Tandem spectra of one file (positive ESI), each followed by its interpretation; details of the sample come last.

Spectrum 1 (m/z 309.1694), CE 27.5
67.055:12[C5H7+] 79.055:16[C6H7+] 81.071:23[C6H9+] 85.065:22[C5H9O+] 91.055:37[C7H7+] 93.070:18[C7H9+] 95.050:20[C6H7O+] 105.070:40[C8H9+] 107.086:13[C8H11+] 117.070:20[C9H9+] 119.085:21[C9H11+] 128.062:14[C10H8+•] 129.070:17[C10H9+] 131.085:27[C10H11+] 133.101:15[C10H13+] 143.085:52[C11H11+] 145.101:56[C11H13+] 147.080:11[C10H11O+] 155.085:13[C12H11+] 157.101:25[C12H13+] 159.116:16[C12H15+] 161.096:20[C11H13O+] 173.096:43[C12H13O+] 185.132:24[C14H17+] 191.106:11[C12H15O2+] 203.143:19[C14H19O+] 213.127:30[C15H17O+ (loss of C2H8O4)] 231.138:100[C15H19O2+ (loss of C2H6O3)]
Result: Ion formula C17H25O5+; adduct and structure open. (p = 1.00).

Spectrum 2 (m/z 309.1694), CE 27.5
55.055:21[C4H7+] 67.055:32[C5H7+] 69.071:29[C5H9+] 79.055:17[C6H7+] 81.070:40[C6H9+] 83.086:15[C6H11+] 85.065:40[C5H9O+] 91.055:33[C7H7+] 93.070:35[C7H9+] 95.050:17[C6H7O+] 95.086:35[C7H11+] 105.070:47[C8H9+] 107.086:23[C8H11+] 119.086:24[C9H11+] 129.070:19[C10H9+] 131.085:32[C10H11+] 143.086:47[C11H11+] 145.101:62[C11H13+] 147.080:16[C10H11O+] 155.086:18[C12H11+] 157.101:29[C12H13+] 159.117:18[C12H15+] 161.096:29[C11H13O+] 173.096:33[C12H13O+] 185.133:28[C14H17+] 201.128:14[C14H17O+] 213.127:25[C15H17O+ (loss of C2H8O4)] 231.138:100[C15H19O2+ (loss of C2H6O3)]
Result: Ion formula C17H25O5+; adduct and structure open. (p = 1.00).

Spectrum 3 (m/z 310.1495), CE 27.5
55.055:2 57.071:3 67.055:23[C5H7+] 69.034:2 71.050:46[C4H7O+] 85.029:9[C4H5O2+] 85.065:12[C5H9O+] 95.050:6[C6H7O+] 113.060:100[C6H9O2+] 114.064:2 131.070:38[C6H11O3+] 145.050:3 240.145:2 305.689:2
Result: Ion C12H24NO8+, likely [M+NH4]+ of C12H20O8; structure open. (p = 0.99).

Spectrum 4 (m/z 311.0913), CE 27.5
70.047:4 152.062:4 165.070:19[C13H9+] 166.078:19[C13H10+•] 167.086:10[C13H11+] 177.070:6[C14H9+] 181.101:15[C14H13+] 189.071:4[C15H9+] 190.077:11[C15H10+•] 191.085:24[C15H11+] 195.080:10[C14H11O+] 209.096:9[C15H13O+] 219.080:33[C16H11O+ (loss of C2H4O4)] 222.067:15[C15H10O2+•] 223.075:36[C15H11O2+ (loss of C3H4O3)] 237.091:71[C16H13O2+ (loss of C2H2O3)] 238.062:12[C15H10O3+•] 239.070:7[C15H11O3+ (loss of C3H4O2)] 247.075:22[C17H11O2+ (loss of CH2O2 + H2O)] 251.070:24[C16H11O3+ (loss of C2H4O2)] 265.086:100[C17H13O3+ (loss of CH2O2)] 266.090:6 267.065:18[C16H11O4+ (loss of C2H4O)] 268.073:6 269.081:7[C16H13O4+ (loss of C2H2O)] 281.080:12[C17H13O4+ (loss of CH2O)] 293.081:17[C18H13O4+ (loss of H2O)] 311.091:11[C18H15O5+ precursor]
Result: Ion C18H15O5+, likely [M+H]+ of C18H14O5; structure open. (p = 0.97).

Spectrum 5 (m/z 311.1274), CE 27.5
179.085:5[C14H11+] 181.065:4[C13H9O+] 190.078:4[C15H10+•] 194.072:9[C14H10O+•] 205.101:5[C16H13+] 207.080:8[C15H11O+] 218.072:4[C16H10O+•] 219.080:4[C16H11O+ (loss of C3H8O3)] 221.060:10[C15H9O2+ (loss of C4H10O2)] 222.067:8[C15H10O2+•] 224.083:6[C15H12O2+•] 233.096:8[C17H13O+ (loss of C2H6O3)] 234.067:5[C16H10O2+•] 235.075:10[C16H11O2+ (loss of C3H8O2)] 236.083:4 237.054:6[C15H9O3+ (loss of C4H10O)] 237.091:9[C16H13O2+ (loss of C3H6O2)] 250.062:13[C16H10O3+•] 250.098:6[C17H14O2+•] 252.078:5[C16H12O3+•] 261.091:11[C18H13O2+ (loss of CH6O2)] 263.070:7[C17H11O3+ (loss of C2H8O)] 264.078:6[C17H12O3+•] 265.086:40[C17H13O3+ (loss of C2H6O)] 267.101:5[C17H15O3+ (loss of C2H4O)] 278.093:10[C18H14O3+•] 293.117:23[C19H17O3+ (loss of H2O)] 311.127:100[C19H19O4+ precursor]
Result: Ion formula C19H19O4+; adduct and structure open. (p = 1.00).
